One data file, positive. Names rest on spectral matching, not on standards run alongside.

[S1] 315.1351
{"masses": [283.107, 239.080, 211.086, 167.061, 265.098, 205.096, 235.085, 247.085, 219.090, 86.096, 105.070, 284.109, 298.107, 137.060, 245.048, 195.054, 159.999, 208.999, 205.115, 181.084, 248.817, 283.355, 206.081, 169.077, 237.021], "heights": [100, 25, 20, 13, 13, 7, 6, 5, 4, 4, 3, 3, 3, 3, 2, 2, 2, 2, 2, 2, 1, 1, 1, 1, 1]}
Likely formula C17H18N2O4 ([M+H]+, ion C17H19N2O4+). Class: Harmala alkaloids. RT 3.1 min.
Peaks:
  86.096: C5H12N+
  205.096: C11H13N2O2+
  211.086: C13H11N2O+
  219.090: C15H11N2+ loss of C2H8O4
  235.085: C15H11N2O+ loss of C2H8O3
  239.080: C14H11N2O2+ loss of C3H8O2
  247.085: C16H11N2O+ loss of CH8O3
  283.107: C16H15N2O3+ loss of CH4O
Ranked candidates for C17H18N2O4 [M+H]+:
  18% COC(CC(=O)c1nccc2c1[nH]c1ccccc12)C(O)CO (in silico)
  82% none of these

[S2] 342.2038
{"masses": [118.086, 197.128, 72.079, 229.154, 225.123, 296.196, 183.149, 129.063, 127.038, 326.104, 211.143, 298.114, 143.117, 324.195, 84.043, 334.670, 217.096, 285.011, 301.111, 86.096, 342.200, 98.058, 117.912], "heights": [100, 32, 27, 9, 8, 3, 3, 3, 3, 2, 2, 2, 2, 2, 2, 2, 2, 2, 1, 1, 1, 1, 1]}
Best ion formula, uncertain: C16H28N3O5+. RT 2.9 min.
Peaks:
  72.079: C4H10N+
  118.086: C5H12NO2+
  197.128: C10H17N2O2+
  229.154: C11H21N2O3+
  342.200: precursor

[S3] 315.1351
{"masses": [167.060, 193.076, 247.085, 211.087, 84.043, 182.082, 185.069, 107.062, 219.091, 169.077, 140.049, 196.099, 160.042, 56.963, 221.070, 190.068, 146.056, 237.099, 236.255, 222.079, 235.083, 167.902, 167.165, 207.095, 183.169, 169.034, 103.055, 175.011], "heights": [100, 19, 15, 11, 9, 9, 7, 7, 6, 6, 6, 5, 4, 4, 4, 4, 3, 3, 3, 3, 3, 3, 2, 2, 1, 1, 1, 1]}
Likely formula C17H18N2O4 ([M+H]+, ion C17H19N2O4+). Class: Harmala alkaloids. RT 3.1 min.
Peaks:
  84.043: C4H6NO+
  140.049: C10H6N+
  167.060: C11H7N2+
  185.069: C11H9N2O+
  219.091: C15H11N2+ loss of C2H8O4
  247.085: C16H11N2O+ loss of CH8O3
Ranked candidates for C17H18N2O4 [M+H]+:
  12% COC(CC(=O)c1nccc2c1[nH]c1ccccc12)C(O)CO (in silico)
  4% COC(CO)C(O)CC(=O)c1nccc2c1[nH]c1ccccc12 (in silico)
  84% none of these

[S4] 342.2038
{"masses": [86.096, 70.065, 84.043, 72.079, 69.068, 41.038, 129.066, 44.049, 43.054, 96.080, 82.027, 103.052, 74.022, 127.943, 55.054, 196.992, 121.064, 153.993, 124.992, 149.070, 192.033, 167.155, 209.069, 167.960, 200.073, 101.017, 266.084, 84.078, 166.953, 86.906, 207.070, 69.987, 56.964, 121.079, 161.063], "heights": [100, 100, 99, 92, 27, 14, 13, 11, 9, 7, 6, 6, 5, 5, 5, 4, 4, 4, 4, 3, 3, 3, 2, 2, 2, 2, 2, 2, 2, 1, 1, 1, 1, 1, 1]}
Ion formula C16H28N3O5+; adduct and structure open. RT 2.9 min.
Peaks:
  41.038: C3H5+
  43.054: C3H7+
  44.049: C2H6N+
  55.054: C4H7+
  70.065: C4H8N+
  72.079: C4H10N+
  74.022: C2H4NO2+
  82.027: C4H4NO+
  84.043: C4H6NO+
  86.096: C5H12N+
  96.080: C6H10N+

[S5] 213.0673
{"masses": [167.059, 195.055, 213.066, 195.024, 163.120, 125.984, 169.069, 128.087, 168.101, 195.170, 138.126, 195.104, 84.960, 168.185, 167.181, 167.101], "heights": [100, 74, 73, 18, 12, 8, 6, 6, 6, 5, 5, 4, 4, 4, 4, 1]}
Likely formula C12H8N2O2 ([M+H]+, ion C12H9N2O2+). RT 3.0 min.
Peaks:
  167.059: C11H7N2+ loss of CH2O2
  195.055: C12H7N2O+ loss of H2O
  213.066: precursor
Ranked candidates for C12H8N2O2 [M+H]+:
  10% 1H-pyrrolo[3,2-h]quinoline-2-carboxylic acid, O=C(O)c1cc2ccc3cccnc3c2[nH]1
  3% 2,3-Phenazinediol, Oc1cc2nc3ccccc3nc2cc1O
  87% none of these

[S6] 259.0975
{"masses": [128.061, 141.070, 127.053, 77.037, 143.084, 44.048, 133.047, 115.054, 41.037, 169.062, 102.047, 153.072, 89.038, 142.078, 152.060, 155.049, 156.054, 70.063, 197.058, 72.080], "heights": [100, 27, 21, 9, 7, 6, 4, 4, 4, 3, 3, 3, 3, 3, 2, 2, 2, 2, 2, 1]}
Likely formula C15H14O4 ([M+H]+, ion C15H15O4+). RT 3.1 min.
Peaks:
  127.053: C10H7+
  128.061: C10H8+•
  141.070: C11H9+
  143.084: C11H11+

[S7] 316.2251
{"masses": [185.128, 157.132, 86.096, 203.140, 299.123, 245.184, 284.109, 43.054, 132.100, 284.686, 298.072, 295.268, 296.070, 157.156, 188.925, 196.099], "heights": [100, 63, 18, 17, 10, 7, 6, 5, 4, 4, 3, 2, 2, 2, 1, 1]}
Likely formula C15H29N3O4 ([M+H]+, ion C15H30N3O4+). RT 2.8 min.
Peaks:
  43.054: C3H7+
  86.096: C5H12N+
  157.132: C8H17N2O+
  185.128: C9H17N2O2+
  203.140: C12H17N3+•
  245.184: C12H25N2O3+ loss of C3H5NO
Ranked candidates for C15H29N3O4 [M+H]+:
  6% Leu-Ala-Leu, CC(C)CC(N)C(=O)NC(C)C(=O)NC(CC(C)C)C(=O)O
  3% Ala-Ile-Ile, CCC(C)C(NC(=O)C(NC(=O)C(C)N)C(C)CC)C(=O)O
  3% Ala-Leu-Ile, CCC(C)C(NC(=O)C(CC(C)C)NC(=O)C(C)N)C(=O)O
  88% none of these

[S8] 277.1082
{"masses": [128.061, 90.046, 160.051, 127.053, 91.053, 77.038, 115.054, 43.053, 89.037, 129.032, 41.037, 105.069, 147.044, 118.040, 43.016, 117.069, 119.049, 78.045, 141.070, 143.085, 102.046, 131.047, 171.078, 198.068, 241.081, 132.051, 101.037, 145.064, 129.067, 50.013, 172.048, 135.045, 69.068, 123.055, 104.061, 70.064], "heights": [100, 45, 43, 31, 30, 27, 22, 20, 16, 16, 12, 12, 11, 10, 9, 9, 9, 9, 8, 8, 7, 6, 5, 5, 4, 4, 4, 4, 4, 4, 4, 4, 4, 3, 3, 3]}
Ion formula C15H17O5+; adduct and structure open. RT 3.1 min.
Peaks:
  41.037: C3H5+
  43.053: C3H7+
  77.038: C6H5+
  89.037: C7H5+
  90.046: C7H6+•
  105.069: C8H9+
  115.054: C9H7+
  117.069: C9H9+
  118.040: C8H6O+•
  119.049: C8H7O+
  127.053: C10H7+
  128.061: C10H8+•
  129.032: C9H5O+
  131.047: C9H7O+
  141.070: C11H9+
  143.085: C11H11+
  147.044: C9H7O2+
  160.051: C10H8O2+•
  171.078: C12H11O+

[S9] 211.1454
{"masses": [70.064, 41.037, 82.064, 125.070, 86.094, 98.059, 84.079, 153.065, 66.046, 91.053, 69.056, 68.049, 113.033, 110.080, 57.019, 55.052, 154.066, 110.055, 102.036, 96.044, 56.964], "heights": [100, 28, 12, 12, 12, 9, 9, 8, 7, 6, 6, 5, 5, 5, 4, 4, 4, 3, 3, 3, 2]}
Likely formula C11H18N2O2 ([M+H]+, ion C11H19N2O2+). Class: Carboxylic acids and derivatives. RT 3.0 min.
Peaks:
  41.037: C3H5+
  68.049: C4H6N+
  70.064: C4H8N+
  82.064: C5H8N+
  84.079: C5H10N+
  91.053: C7H7+
  98.059: C5H8NO+
  113.033: C4H5N2O2+ loss of C7H14
  125.070: C6H9N2O+ loss of C5H10O
  153.065: C7H9N2O2+ loss of C4H10
Ranked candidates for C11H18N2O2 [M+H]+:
  44% Cyclo(proline-leucine), CC(C)CC1NC(=O)C2CCCN2C1=O
  56% none of these

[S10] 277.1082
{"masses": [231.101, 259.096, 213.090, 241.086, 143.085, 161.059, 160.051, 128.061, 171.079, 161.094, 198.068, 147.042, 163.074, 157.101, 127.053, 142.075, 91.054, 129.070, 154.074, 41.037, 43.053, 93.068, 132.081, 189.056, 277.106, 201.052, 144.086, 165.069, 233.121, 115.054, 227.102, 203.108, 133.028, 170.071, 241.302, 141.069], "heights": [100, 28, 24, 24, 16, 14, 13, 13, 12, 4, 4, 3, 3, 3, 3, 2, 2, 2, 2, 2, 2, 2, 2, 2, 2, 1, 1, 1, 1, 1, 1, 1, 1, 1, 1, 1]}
Ion formula C15H17O5+; adduct and structure open. RT 3.1 min.
Peaks:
  128.061: C10H8+•
  143.085: C11H11+
  160.051: C10H8O2+•
  161.059: C10H9O2+
  171.079: C12H11O+
  213.090: C14H13O2+ loss of CH2O2 + H2O
  231.101: C14H15O3+ loss of CH2O2
  259.096: C15H15O4+ loss of H2O
  277.106: precursor

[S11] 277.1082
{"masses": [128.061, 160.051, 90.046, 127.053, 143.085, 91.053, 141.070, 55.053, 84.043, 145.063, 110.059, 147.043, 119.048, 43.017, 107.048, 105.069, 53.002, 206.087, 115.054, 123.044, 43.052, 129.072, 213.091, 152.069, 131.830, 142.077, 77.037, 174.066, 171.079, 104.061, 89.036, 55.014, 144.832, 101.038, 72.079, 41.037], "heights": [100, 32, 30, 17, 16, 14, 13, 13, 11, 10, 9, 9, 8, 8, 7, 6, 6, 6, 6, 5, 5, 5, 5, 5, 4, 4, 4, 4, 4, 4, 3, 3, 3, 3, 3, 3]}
Ion formula C15H17O5+; adduct and structure open. RT 3.1 min.
Peaks:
  43.017: C2H3O+
  53.002: C3HO+
  55.053: C4H7+
  90.046: C7H6+•
  91.053: C7H7+
  105.069: C8H9+
  107.048: C7H7O+
  115.054: C9H7+
  119.048: C8H7O+
  123.044: C7H7O2+
  127.053: C10H7+
  128.061: C10H8+•
  141.070: C11H9+
  143.085: C11H11+
  145.063: C10H9O+
  147.043: C9H7O2+
  160.051: C10H8O2+•

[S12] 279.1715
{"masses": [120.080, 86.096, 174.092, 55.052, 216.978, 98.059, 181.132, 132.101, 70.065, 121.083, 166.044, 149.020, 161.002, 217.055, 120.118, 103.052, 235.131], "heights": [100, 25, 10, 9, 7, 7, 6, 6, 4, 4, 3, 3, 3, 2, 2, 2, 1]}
Formula C15H22N2O3, ion [M+H]+. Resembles H-Phe-Leu-OH (C(CC(C)C)(NC(=O)C(N)Cc1ccccc1)C(=O)O) but not peak for peak; possibly an isomer. Alternative with the same formula: Phenylalanylisoleucine (CCC(C)C(NC(=O)C(N)Cc1ccccc1)C(=O)O). Belongs to Carboxylic acids and derivatives. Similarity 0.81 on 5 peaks. RT 2.8 min.
Peaks:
  70.065: C4H8N+
  86.096: C5H12N+
  120.080: C8H10N+
  132.101: C6H14NO2+

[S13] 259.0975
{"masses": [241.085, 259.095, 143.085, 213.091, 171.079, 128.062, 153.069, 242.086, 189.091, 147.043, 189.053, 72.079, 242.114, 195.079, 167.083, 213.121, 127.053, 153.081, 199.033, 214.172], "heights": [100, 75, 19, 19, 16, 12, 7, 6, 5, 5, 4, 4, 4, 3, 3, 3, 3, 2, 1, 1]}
Ion formula C15H15O4+; adduct and structure open. RT 3.1 min.
Peaks:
  128.062: C10H8+•
  143.085: C11H11+
  147.043: C9H7O2+
  153.069: C12H9+
  171.079: C12H11O+ loss of C3H4O3
  189.053: C11H9O3+ loss of C4H6O
  189.091: C12H13O2+ loss of C3H2O2
  241.085: C15H13O3+ loss of H2O
  259.095: precursor

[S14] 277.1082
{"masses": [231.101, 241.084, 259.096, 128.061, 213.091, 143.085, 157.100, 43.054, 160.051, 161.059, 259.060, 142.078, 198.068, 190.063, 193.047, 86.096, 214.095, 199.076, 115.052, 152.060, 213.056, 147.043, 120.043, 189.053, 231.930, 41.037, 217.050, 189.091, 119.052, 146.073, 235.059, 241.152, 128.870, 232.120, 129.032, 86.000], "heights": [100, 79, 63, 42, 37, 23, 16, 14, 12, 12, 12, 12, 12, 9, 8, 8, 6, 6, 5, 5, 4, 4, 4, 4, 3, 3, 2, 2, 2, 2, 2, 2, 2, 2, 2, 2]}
Likely formula C15H16O5 ([M+H]+, ion C15H17O5+). RT 3.0 min.
Peaks:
  43.054: C3H7+
  128.061: C10H8+•
  143.085: C11H11+
  147.043: C9H7O2+
  157.100: C12H13+
  160.051: C10H8O2+•
  161.059: C10H9O2+
  193.047: C10H9O4+ loss of C5H8O
  231.101: C14H15O3+ loss of CH2O2
  241.084: C15H13O3+ loss of 2 H2O
  259.096: C15H15O4+ loss of H2O

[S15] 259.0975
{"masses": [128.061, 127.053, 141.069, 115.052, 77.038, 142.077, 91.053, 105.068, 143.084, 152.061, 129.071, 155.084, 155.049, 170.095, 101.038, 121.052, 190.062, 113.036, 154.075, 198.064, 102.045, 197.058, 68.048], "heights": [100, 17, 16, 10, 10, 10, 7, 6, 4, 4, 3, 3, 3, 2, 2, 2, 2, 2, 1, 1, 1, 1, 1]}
Ion formula C15H15O4+; adduct and structure open. RT 3.1 min.
Peaks:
  77.038: C6H5+
  91.053: C7H7+
  105.068: C8H9+
  127.053: C10H7+
  128.061: C10H8+•
  141.069: C11H9+
  143.084: C11H11+

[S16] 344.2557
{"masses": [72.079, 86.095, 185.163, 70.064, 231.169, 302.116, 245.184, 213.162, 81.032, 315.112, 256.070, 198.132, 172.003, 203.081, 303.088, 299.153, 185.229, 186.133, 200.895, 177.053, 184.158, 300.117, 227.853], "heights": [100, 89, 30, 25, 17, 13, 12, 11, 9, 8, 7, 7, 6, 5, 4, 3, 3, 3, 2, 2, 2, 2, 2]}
Likely formula C17H33N3O4 ([M+H]+, ion C17H34N3O4+). Class: Polypeptides. RT 3.0 min.
Peaks:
  72.079: C4H10N+
  81.032: C5H5O+
  86.095: C5H12N+
  185.163: C10H21N2O+
  213.162: C16H21+
  231.169: C11H23N2O3+
  245.184: C12H25N2O3+ loss of C5H9NO

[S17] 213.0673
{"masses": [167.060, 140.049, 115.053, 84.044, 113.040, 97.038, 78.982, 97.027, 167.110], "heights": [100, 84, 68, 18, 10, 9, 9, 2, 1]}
Likely formula C12H8N2O2 ([M+H]+, ion C12H9N2O2+). RT 3.0 min.
Peaks:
  115.053: C9H7+ loss of C3H2N2O2
  167.060: C11H7N2+ loss of CH2O2
Ranked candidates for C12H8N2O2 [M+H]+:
  7% 1H-pyrrolo[3,2-h]quinoline-2-carboxylic acid, O=C(O)c1cc2ccc3cccnc3c2[nH]1
  6% 9H-pyrido[3,4-b]indole-3-carboxylic acid, O=C(O)c1cc2c(cn1)[nH]c1ccccc12
  87% none of these

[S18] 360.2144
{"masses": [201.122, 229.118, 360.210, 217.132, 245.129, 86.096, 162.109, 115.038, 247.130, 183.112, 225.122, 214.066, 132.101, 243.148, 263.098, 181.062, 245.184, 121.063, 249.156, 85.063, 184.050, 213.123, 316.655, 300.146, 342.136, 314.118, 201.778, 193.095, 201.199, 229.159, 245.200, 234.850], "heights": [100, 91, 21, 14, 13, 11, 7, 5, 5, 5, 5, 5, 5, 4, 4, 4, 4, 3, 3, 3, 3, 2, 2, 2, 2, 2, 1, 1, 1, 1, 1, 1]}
Likely formula C16H29N3O6 ([M+H]+, ion C16H30N3O6+). RT 2.8 min.
Peaks:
  86.096: C5H12N+
  115.038: C5H7O3+
  132.101: C6H14NO2+
  183.112: C9H15N2O2+
  201.122: C9H17N2O3+
  217.132: C13H17N2O+
  225.122: C11H17N2O3+
  229.118: C13H15N3O+•
  243.148: C15H19N2O+
  360.210: precursor

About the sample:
Species: Aspergillus christenseniae
MS platform: 6545 Q-TOF LC/MS
Study design: Screening of filamentous fungi for production of quinones (toluquinone, terreic acid, anthraquinones) on several agar and liquid media. Extracts of colonies, agar or supernatant were analysed by UHPLC-DAD-QTOF MS to see which strains and media yield the quinones.
Setting: agar plate screening
Strain: IBT 22043
Medium: malt extract autolysate agar (Oxoid)
Project: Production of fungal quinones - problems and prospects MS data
